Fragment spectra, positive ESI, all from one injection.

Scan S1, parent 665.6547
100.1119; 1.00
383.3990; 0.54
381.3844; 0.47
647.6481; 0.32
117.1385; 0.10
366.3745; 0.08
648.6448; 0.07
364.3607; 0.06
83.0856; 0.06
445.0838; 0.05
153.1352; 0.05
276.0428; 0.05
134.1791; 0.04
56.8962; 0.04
Ion C42H85N2O3+, likely [M+H]+ of C42H84N2O3; structure open. Likely class: Fatty Acyls. Estimated probability 0.98. tR 11.5 min.
Possible structures for C42H84N2O3 [M+H]+ (probability): CCCCCCCCCCCCCCCCCC(=O)NCCCCCCNC(=O)CCCCCCCCCCC(O)CCCCCC (in silico) (18%) | CCCCCCCCCCCCCCCCCC(=O)NCCCCCCNC(=O)CC(O)CCCCCCCCCCCCCCC (in silico) (3%) | something else (79%)
Assigned peaks: 83.0856 = C6H11+ | 100.1119 = C6H14N+ | 117.1385 = C6H17N2+ | 381.3844 = C24H49N2O+ | 383.3990 = C24H51N2O+

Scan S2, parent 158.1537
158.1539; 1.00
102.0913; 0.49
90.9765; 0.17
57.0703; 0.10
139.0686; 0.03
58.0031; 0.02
Ion C9H20NO+, likely [M+H]+ of C9H19NO; structure open. Estimated probability 0.99. tR 11.6 min.
Possible structures for C9H19NO [M+H]+ (probability): 3-methyl-N-(2-methylpropyl)butanamide, CC(C)CNC(=O)CC(C)C (4%) | N,N-dibutylformamide, CCCCN(C=O)CCCC (4%) | N-(2-methylpropyl)pentanamide, CCCCC(=O)NCC(C)C (4%) | something else (88%)
Assigned peaks: 57.0703 = C4H9+ | 102.0913 = C5H12NO+ loss of C4H8 | 158.1539 = precursor

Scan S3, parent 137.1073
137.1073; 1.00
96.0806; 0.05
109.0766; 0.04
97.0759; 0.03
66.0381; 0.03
The ion is C8H13N2+. Estimated probability 1.00. tR 11.6 min.
Assigned peaks: 96.0806 = C6H10N+ loss of C2H3N | 97.0759 = C5H9N2+ loss of C3H4 | 109.0766 = C6H9N2+ loss of C2H4 | 137.1073 = precursor

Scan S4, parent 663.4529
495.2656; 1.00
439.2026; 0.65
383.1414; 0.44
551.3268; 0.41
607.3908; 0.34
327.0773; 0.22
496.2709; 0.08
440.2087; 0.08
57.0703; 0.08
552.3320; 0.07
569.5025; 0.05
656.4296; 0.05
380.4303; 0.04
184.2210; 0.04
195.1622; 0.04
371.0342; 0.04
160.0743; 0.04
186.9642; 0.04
Tentative: Tris(2,4-di-tert-butylphenyl)phosphate (C42H63O4P, [M+H]+), CC(C)(C)c1cc(C(C)(C)C)ccc1OP(=O)(Oc1ccc(C(C)(C)C)cc1C(C)(C)C)Oc1ccc(C(C)(C)C)cc1C(C)(C)C, or a close isomer. Class: Organic acids and derivatives / Organic phosphoric acids and derivatives. tR 11.7 min.
Assigned peaks: 327.0773 = C18H16O4P+ | 383.1414 = C22H24O4P+ | 439.2026 = C26H32O4P+ | 495.2656 = C30H40O4P+ | 551.3268 = C34H48O4P+ | 607.3908 = C38H56O4P+ loss of C4H8

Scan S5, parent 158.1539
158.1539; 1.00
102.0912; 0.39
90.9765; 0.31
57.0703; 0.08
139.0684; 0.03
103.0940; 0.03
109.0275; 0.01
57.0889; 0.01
Ion C9H20NO+, likely [M+H]+ of C9H19NO; structure open. Estimated probability 0.99. tR 12.1 min.
Possible structures for C9H19NO [M+H]+ (probability): 3-methyl-N-(2-methylpropyl)butanamide, CC(C)CNC(=O)CC(C)C (4%) | N,N-dibutylformamide, CCCCN(C=O)CCCC (4%) | N-(2-methylpropyl)pentanamide, CCCCC(=O)NCC(C)C (4%) | something else (88%)
Assigned peaks: 57.0703 = C4H9+ | 102.0912 = C5H12NO+ loss of C4H8 | 158.1539 = precursor

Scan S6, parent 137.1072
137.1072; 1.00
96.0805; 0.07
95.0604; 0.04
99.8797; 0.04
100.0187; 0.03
The ion is C8H13N2+. Estimated probability 0.99. tR 12.5 min.
Assigned peaks: 95.0604 = C5H7N2+ loss of C3H6 | 96.0805 = C6H10N+ loss of C2H3N | 137.1072 = precursor

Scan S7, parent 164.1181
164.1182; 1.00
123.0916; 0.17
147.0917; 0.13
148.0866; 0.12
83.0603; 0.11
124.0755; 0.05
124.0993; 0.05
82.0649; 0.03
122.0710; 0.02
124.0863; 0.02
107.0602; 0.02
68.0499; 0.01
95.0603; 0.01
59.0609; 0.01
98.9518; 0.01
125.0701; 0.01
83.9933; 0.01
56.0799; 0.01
The ion is C9H14N3+. Estimated probability 1.00. tR 12.7 min.
Assigned peaks: 59.0609 = C2H7N2+ | 68.0499 = C4H6N+ loss of C5H8N2 | 82.0649 = C5H8N+ loss of C4H6N2 | 83.0603 = C4H7N2+ loss of C5H7N | 95.0603 = C5H7N2+ loss of C4H7N | 107.0602 = C6H7N2+ loss of C3H7N | 122.0710 = C6H8N3+ loss of C3H6 | 123.0916 = C7H11N2+ loss of C2H3N | 124.0863 = C6H10N3+ loss of C3H4 | 147.0917 = C9H11N2+ loss of NH3 | 148.0866 = C8H10N3+ loss of CH4 | 164.1182 = precursor

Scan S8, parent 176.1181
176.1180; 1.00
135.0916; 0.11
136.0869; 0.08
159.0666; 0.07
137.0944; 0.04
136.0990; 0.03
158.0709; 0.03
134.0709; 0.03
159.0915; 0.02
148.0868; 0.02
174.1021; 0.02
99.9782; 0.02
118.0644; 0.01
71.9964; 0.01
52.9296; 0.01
The ion is C10H14N3+. Estimated probability 0.95. tR 12.7 min.
Assigned peaks: 118.0644 = C8H8N+ loss of C2H6N2 | 134.0709 = C7H8N3+ loss of C3H6 | 135.0916 = C8H11N2+ loss of C2H3N | 136.0869 = C7H10N3+ loss of C3H4 | 136.0990 = C8H12N2+• | 137.0944 = C7H11N3+• | 148.0868 = C8H10N3+ loss of C2H4 | 159.0915 = C10H11N2+ loss of NH3 | 176.1180 = precursor

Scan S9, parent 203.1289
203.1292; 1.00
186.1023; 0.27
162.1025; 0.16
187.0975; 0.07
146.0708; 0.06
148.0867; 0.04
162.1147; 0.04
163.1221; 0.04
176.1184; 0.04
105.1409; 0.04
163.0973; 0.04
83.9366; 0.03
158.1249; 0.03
Best ion formula, uncertain: C11H15N4+. Estimated probability 0.82. tR 12.7 min.
Assigned peaks: 146.0708 = C8H8N3+ loss of C3H7N | 148.0867 = C8H10N3+ loss of C3H5N | 162.1025 = C9H12N3+ loss of C2H3N | 162.1147 = C10H14N2+• | 163.0973 = C8H11N4+ loss of C3H4 | 163.1221 = C10H15N2+ loss of CN2 | 176.1184 = C10H14N3+ loss of HCN | 186.1023 = C11H12N3+ loss of NH3 | 187.0975 = C10H11N4+ loss of CH4 | 203.1292 = precursor

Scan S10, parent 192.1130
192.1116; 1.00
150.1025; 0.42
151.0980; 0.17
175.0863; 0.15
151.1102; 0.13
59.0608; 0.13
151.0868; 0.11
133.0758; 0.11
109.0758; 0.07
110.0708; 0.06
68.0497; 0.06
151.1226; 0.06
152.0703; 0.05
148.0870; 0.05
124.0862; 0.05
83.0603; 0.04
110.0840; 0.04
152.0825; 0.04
The ion is C10H14N3O+. Estimated probability 0.98. tR 12.7 min.
Assigned peaks: 59.0608 = C2H7N2+ | 68.0497 = C4H6N+ | 83.0603 = C4H7N2+ | 109.0758 = C6H9N2+ loss of C4H5NO | 110.0708 = C5H8N3+ loss of C5H6O | 124.0862 = C6H10N3+ loss of C4H4O | 133.0758 = C8H9N2+ loss of C2H5NO | 148.0870 = C8H10N3+ loss of C2H4O | 150.1025 = C8H12N3+ loss of C2H2O | 151.0868 = C8H11N2O+ loss of C2H3N | 151.1102 = C8H13N3+• | 152.0825 = C7H10N3O+ loss of C3H4 | 175.0863 = C10H11N2O+ loss of NH3 | 192.1116 = precursor

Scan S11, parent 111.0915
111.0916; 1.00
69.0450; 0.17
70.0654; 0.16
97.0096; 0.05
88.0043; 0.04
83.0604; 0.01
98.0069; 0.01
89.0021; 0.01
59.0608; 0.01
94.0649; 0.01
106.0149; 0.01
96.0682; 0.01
The ion is C6H11N2+. Estimated probability 0.99. tR 12.7 min.
Assigned peaks: 59.0608 = C2H7N2+ loss of C4H4 | 69.0450 = C3H5N2+ loss of C3H6 | 70.0654 = C4H8N+ loss of C2H3N | 83.0604 = C4H7N2+ loss of C2H4 | 94.0649 = C6H8N+ loss of NH3 | 111.0916 = precursor

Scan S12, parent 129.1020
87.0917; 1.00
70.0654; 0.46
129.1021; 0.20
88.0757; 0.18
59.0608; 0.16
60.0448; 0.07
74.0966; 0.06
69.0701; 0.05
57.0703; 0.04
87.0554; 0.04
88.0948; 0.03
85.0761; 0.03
The ion is C6H13N2O+. Estimated probability 1.00. tR 12.7 min.
Assigned peaks: 57.0703 = C4H9+ loss of C2H4N2O | 59.0608 = C2H7N2+ loss of C4H6O | 60.0448 = C2H6NO+ loss of C4H7N | 69.0701 = C5H9+ loss of CH4N2O | 70.0654 = C4H8N+ loss of C2H5NO | 74.0966 = C4H12N+ loss of C2HNO | 87.0917 = C4H11N2+ loss of C2H2O | 88.0757 = C4H10NO+ loss of C2H3N | 129.1021 = precursor

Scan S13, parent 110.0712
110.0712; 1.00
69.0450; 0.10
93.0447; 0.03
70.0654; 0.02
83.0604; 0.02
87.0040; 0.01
The ion is C5H8N3+. Estimated probability 1.00. tR 12.8 min.
Assigned peaks: 69.0450 = C3H5N2+ loss of C2H3N | 70.0654 = C4H8N+ loss of CN2 | 83.0604 = C4H7N2+ loss of HCN | 93.0447 = C5H5N2+ loss of NH3 | 110.0712 = precursor

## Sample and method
Source: Homo sapiens
MS platform: Q Exactive
Study design: NIST SRM-1950 human plasma reference material was extracted with 80% ethanol and run on five different C18 UHPLC columns with a Q-Exactive. The design compares column chemistry and particle size across a serial dilution series.
Extract: 80% ethanol
Method: Luna 1.6 um C18 PS
Material: serum (NIST SRM 1950)
Dose: dilution factor 25
Data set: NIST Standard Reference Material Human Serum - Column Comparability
